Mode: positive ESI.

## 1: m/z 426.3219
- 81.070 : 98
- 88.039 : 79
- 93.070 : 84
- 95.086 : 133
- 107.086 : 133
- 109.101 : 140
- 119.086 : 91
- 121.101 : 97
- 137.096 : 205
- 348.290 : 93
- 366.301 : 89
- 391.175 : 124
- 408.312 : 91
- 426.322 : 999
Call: Tentative composition C24H44NO5+. Confidence 0.73. It comes off at 467 s.
Peak formulas, by exact mass: 426.322: C24H44NO5+ precursor; 408.312: C24H42NO4+ (loss of H2O); 366.301: C22H40NO3+ (loss of C2H4O2); 348.290: C22H38NO2+ (loss of C2H6O3); 137.096: C9H13O+; 119.086: C9H11+; 109.101: C8H13+; 107.086: C8H11+; 95.086: C7H11+; 93.070: C7H9+; 88.039: C3H6NO2+; 81.070: C6H9+

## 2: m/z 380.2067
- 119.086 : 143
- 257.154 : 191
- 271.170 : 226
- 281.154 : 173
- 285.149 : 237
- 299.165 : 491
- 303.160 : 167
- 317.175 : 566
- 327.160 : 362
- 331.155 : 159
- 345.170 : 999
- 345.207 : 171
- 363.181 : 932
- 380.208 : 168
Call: C20H30NO6+; most likely C20H26O6 as [M+NH4]+. No structure assigned. Confidence 0.98. It comes off at 469 s.
Peak formulas, by exact mass: 380.208: C20H30NO6+ precursor; 363.181: C20H27O6+ (loss of NH3); 345.170: C20H25O5+ (loss of H2O + NH3); 331.155: C19H23O5+ (loss of CH7NO); 327.160: C20H23O4+ (loss of 2 H2O + NH3); 317.175: C19H25O4+ (loss of CH5NO2); 303.160: C18H23O4+ (loss of C2H7NO2); 299.165: C19H23O3+ (loss of CH7NO3); 285.149: C18H21O3+ (loss of C2H9NO3); 281.154: C19H21O2+ (loss of CH9NO4); 271.170: C18H23O2+ (loss of C2H7NO4); 257.154: C17H21O2+ (loss of C3H9NO4); 119.086: C9H11+

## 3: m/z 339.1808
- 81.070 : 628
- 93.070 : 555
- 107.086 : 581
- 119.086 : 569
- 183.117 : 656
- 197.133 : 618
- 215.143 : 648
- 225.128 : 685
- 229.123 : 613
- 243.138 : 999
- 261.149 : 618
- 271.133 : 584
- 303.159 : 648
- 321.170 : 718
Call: Ion formula C18H27O6+; adduct and structure open. Confidence 0.99. It comes off at 468 s.
Peak formulas, by exact mass: 321.170: C18H25O5+ (loss of H2O); 303.159: C18H23O4+ (loss of 2 H2O); 271.133: C17H19O3+ (loss of CH8O3); 261.149: C16H21O3+ (loss of C2H6O3); 243.138: C16H19O2+ (loss of C2H8O4); 229.123: C15H17O2+ (loss of C3H10O4); 225.128: C16H17O+ (loss of C2H10O5); 215.143: C15H19O+ (loss of C3H8O5); 197.133: C15H17+ (loss of C3H10O6); 183.117: C14H15+ (loss of C4H12O6); 119.086: C9H11+; 107.086: C8H11+; 93.070: C7H9+; 81.070: C6H9+

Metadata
Source given for the study: environmental samples
Acquired on: Q Exactive
Preparation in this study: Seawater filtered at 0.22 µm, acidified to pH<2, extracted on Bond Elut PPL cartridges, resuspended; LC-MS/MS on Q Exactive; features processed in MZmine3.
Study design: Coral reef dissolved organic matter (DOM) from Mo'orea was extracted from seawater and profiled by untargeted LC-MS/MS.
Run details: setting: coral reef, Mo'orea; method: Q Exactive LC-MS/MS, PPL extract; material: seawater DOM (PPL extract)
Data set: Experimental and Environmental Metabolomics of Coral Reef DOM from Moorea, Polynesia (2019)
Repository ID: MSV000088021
